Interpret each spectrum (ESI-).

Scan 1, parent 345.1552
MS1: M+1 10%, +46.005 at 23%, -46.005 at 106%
59.0138 100 C2H3O2-
87.0087 31 C3H3O3-
93.8962 20
99.0450 23 C5H7O2-
113.0608 25 C6H9O2-
125.0968 21 C8H13O-
179.0851 22
ID: The ion is C16H25O8-. tR 19.7 min. Energy setting: 30.

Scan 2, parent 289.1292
59.0138 100 C2H3O2-
60.0172 12
61.9882 5
74.9621 3
87.0091 5 C3H3O3-
110.0060 3
116.0025 3
186.9651 4
204.9746 7
228.9745 16
229.9806 5
289.1295 7 precursor
ID: The ion is C13H21O7-. This ion alone may not settle the call. tR 19.7 min. Energy setting: 30.

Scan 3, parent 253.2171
57.9732 9
81.1002 9
112.9717 9
209.1552 40 C13H21O2- loss of C3H8
253.2169 100 precursor
ID: The ion is C16H29O2-. tR 19.7 min. Energy setting: 30.

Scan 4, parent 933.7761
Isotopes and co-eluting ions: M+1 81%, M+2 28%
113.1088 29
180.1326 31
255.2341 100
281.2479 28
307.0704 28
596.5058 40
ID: Not annotated. tR 19.7 min. Energy setting: 30.

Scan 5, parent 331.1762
59.0138 100 C2H3O2-
61.9024 7
87.0091 13 C3H3O3-
96.9802 8
213.0095 10
271.1178 14 C13H19O6- loss of C3H8O
331.1788 17 precursor
ID: The ion is C16H27O7-. tR 19.7 min. Energy setting: 30.

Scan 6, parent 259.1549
59.0138 86 C2H3O2-
82.0866 25
87.0089 100 C3H3O3-
97.0661 31 C6H9O-
99.0449 37 C5H7O2-
101.1136 24
206.2407 25
249.8543 25
259.1555 64 precursor
ID: The ion is C13H23O5-. tR 19.7 min. Energy setting: 30.

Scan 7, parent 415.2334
59.0139 100 C2H3O2-
87.0085 28 C3H3O3-
143.0720 36 C7H11O3-
205.1448 22 C10H21O4-
ID: The ion is C21H35O8-. tR 19.8 min. Energy setting: 30.

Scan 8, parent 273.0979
59.0139 100 C2H3O2-
87.0089 58 C3H3O3-
125.0603 28 C7H9O2-
125.0975 30 C8H13O-
211.2709 23
213.0779 82
240.8681 38
273.0989 74 precursor
ID: The ion is C12H17O7-. tR 19.8 min. Energy setting: 30.

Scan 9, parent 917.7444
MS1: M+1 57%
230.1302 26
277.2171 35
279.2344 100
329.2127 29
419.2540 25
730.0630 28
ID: Unknown. tR 19.8 min. Energy setting: 30.

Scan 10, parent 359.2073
59.0137 100 C2H3O2-
82.9402 17
87.0088 26 C3H3O3-
87.0455 22 C4H7O2-
101.9446 21
126.9227 18
ID: The ion is C18H31O7-. tR 19.8 min. Energy setting: 30.

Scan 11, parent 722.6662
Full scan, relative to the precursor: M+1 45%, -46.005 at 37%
119.0692 17
281.2507 17
450.1292 18
452.4106 100 C28H54NO3-
662.6461 20 C43H84NO3- loss of C2H4O2
ID: The ion is C45H88NO5-. tR 19.8 min. Energy setting: 30.

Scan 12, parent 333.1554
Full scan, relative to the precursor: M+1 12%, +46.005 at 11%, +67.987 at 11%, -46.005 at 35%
59.0139 100 C2H3O2-
69.0875 27
87.0089 34 C3H3O3-
143.0723 29 C7H11O3-
ID: The ion is C15H25O8-. tR 19.8 min. Energy setting: 30.

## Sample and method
Source: Caenorhabditis elegans
Instrument: Thermo Orbitrap ID-X Tribrid
Medium: NGM plates with OP50, 51 mM NaCl
Material: whole worms (day 1 adults)
Time: day 1 adult
Genotype: wild type
Method: negative mode lipidomics, C18
Sample: sample source: C.Elegans tissue
Project: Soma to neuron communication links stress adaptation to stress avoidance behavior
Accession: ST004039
